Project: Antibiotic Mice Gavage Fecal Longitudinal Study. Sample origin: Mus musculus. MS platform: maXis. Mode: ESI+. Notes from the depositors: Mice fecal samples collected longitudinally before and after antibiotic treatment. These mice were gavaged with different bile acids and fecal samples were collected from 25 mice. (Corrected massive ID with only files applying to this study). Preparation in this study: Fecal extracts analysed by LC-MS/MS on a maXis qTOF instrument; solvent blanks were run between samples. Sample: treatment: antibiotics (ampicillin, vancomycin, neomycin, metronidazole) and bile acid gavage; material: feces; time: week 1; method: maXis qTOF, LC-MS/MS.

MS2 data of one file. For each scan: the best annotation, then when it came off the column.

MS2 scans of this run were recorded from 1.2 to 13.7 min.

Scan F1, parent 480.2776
107.0865; 131
126.0218; 999 "C2H8NO3S+"
133.0947; 125
159.1136; 202
161.1331; 176 "C12H17+"
171.1147; 123
175.1119; 153 "C12H15O+"
177.1286; 161
181.1317; 117
183.1426; 127
185.1352; 141 "C11H21S+"
189.1216; 119
191.1404; 117
201.1624; 236 "C15H21+"
211.1475; 118 "C16H19+"
237.1672; 169 "C15H25S+"
241.1617; 139 "C14H25OS+"
309.2461; 129
319.2387; 159
337.2511; 442 "C24H33O+"
355.2635; 123 "C24H35O2+"
462.2689; 273 "C26H40NO4S+ loss of H2O"
Scan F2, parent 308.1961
77.0380; 54 "C6H5+"
89.0407; 56
91.0513; 65
107.0477; 49
117.0320; 167
135.0438; 190 "C8H7O2+"
136.0486; 132
144.0710; 47
145.0271; 177
163.0378; 999
164.0263; 68
164.0401; 81
169.0972; 55 "C8H13N2O2+"
177.0599; 54
178.0581; 66
180.0970; 62
183.1133; 47 "C9H15N2O2+"
185.0373; 54
201.0534; 47
220.0967; 449 "C12H14NO3+ loss of C4H12N2"
221.0941; 58
230.1516; 54
Scan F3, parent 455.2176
117.0338; 43 "C8H5O+"
145.0277; 369 "C9H5O2+"
146.0313; 61
149.0595; 50 "C9H9O2+"
177.0546; 999 "C10H9O3+"
178.0569; 137
279.1710; 40 "C15H23N2O3+"
Scan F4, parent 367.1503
118.0656; 272 "C8H8N+"
130.0636; 412
132.0791; 212
143.0742; 80
144.0806; 558 "C10H10N+"
146.0603; 999 "C9H8NO+"
147.0649; 103
154.0643; 96
157.0744; 115
159.0929; 230
168.0826; 160
170.0633; 185
172.0752; 87
173.0661; 78
183.0924; 121 "C12H11N2+"
188.0700; 614 "C11H10NO2+"
189.0746; 108
202.0852; 99 "C12H12NO2+"
220.0856; 97
229.0722; 97
229.0976; 189 "C13H13N2O2+"
258.1123; 203 "C15H16NO3+"
Scan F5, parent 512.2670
119.0858; 127 "C9H11+"
159.1216; 49
176.1094; 53 "C8H18NOS+"
177.0559; 116
185.1307; 64
199.1499; 115
208.0594; 93 "C10H10NO4+"
209.1317; 999 "C16H17+"
210.1354; 69
211.1407; 54
213.1230; 99
227.1415; 146 "C16H19O+"
249.1657; 54 "C16H25S+"
263.1490; 42 "C12H23O6+"
293.1958; 65 "C14H29O6+"
315.2102; 70 "C24H27+"
333.2195; 250 "C24H29O+"
334.2296; 53
351.2320; 178 "C24H31O2+"
352.2411; 62
459.2274; 46
476.2522; 56
Scan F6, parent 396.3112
85.0281; 999 "C4H5O2+"
86.0324; 70
92.0525; 44
93.0684; 62
95.0860; 124 "C7H11+"
105.0705; 98 "C8H9+"
107.0850; 80 "C8H11+"
108.0881; 41
109.1024; 125
119.0859; 96 "C9H11+"
121.1053; 73
135.1158; 58 "C10H15+"
144.1013; 135 "C7H14NO2+"
147.1143; 59
161.1304; 67
217.1990; 53
251.0838; 45
396.3074; 179 "C23H42NO4+ precursor"
Scan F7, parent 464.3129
95.0879; 95
98.9843; 68 "H4O4P+"
121.0999; 63
155.0107; 117 "C3H8O5P+"
292.2988; 999 "C20H38N+"
293.3061; 146
310.3088; 286 "C20H40NO+"
311.3121; 75
390.2702; 45
464.3112; 67 "C23H47NO6P+ precursor"
Scan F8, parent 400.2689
85.0283; 999 "C4H5O2+"
91.0529; 84
95.0857; 128 "C7H11+"
97.0654; 104 "C6H9O+"
107.0874; 113
119.0866; 272
123.0783; 68
131.0836; 73
133.1019; 105 "C10H13+"
137.0950; 188 "C9H13O+"
143.0866; 75
144.1026; 291 "C7H14NO2+"
147.1169; 134 "C11H15+"
159.1167; 78 "C12H15+"
161.1302; 85
175.1100; 75
175.1477; 268 "C13H19+"
185.1314; 335 "C14H17+"
203.1446; 295
221.1527; 343 "C14H21O2+"
227.1082; 76
400.2719; 231 "C21H38NO6+ precursor"
Scan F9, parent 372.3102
82.0740; 43
84.0792; 41
84.9982; 56
85.0281; 999 "C4H5O2+"
91.0545; 75 "C7H7+"
93.0684; 71
102.0926; 53
105.0692; 108 "C8H9+"
109.0643; 45 "C7H9O+"
109.1026; 85
144.1041; 131
159.1149; 45
187.1551; 51
372.3133; 85 "C21H42NO4+ precursor"
Scan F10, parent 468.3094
84.0383; 41
86.0962; 41 "C5H12N+"
104.1087; 169
115.0418; 46
116.0704; 69 "C5H10NO2+"
124.9991; 233 "C2H6O4P+"
134.0017; 46
137.0929; 46
147.1125; 62
151.0791; 73
161.1309; 69
168.0810; 60 "C12H10N+"
176.1538; 42
177.0509; 42
184.0464; 41
184.0733; 999 "C5H15NO4P+"
185.0783; 117
191.1379; 46
253.9620; 46
258.1031; 54
279.1942; 55
415.3242; 49

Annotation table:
F1 (480.2776): The ion is C26H42NO5S+. Observed at 4.25 min.
F2 (308.1961): C16H26N3O3+; most likely C16H25N3O3 as [M+H]+. No structure assigned. Observed at 3.54 min.
Chance of each structure for C16H25N3O3 [M+H]+: 33% N-caffeoylspermidine, NCCCCNCCCNC(=O)C=Cc1ccc(O)c(O)c1 | 14% NCCCNCCCCNC(=O)C=Cc1ccc(O)c(O)c1 (in silico) | 53% not listed
F3 (455.2176): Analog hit: Diferuloyl putrescine | COc1cc(C=CC(=O)NCCCCNC(=O)C=Cc2ccc(O)c(OC)c2)ccc1O | [M+H]+ | delta +14.0157 | +CH2. Likely C25H30N2O6, observed as [M+H]+. The link is tentative. Observed at 4.52 min.
F4 (367.1503): [M+H]+ of C17H22N2O7. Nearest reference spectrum 1-beta-D-Glucopyranosyl-L-tryptophan, NC(Cc1cn(C2OC(CO)C(O)C(O)C2O)c2ccccc12)C(=O)O; the fit is partial, so an isomer is as likely. Observed at 2.30 min.
F5 (512.2670): The ion is C26H42NO7S+. Class: Steroids and steroid derivatives. Observed at 4.20 min.
F6 (396.3112): The ion is C23H42NO4+. Observed at 6.96 min.
F7 (464.3129): C23H47NO6P+; most likely C23H46NO6P as [M+H]+. No structure assigned. Observed at 6.90 min.
Chance of each structure for C23H46NO6P [M+H]+: 14% CCCCCC=CCC=CCCCCCCCCNCCOP(=O)(O)OCC(O)CO (in silico) | 86% not listed
F8 (400.2689): Level 3: CAR 14:2;O2 | C21H37NO6 | [M+H]+. Observed at 4.92 min.
F9 (372.3102): The ion is C21H42NO4+. Observed at 7.33 min.
F10 (468.3094): The ion is C22H47NO7P+. Observed at 6.08 min.
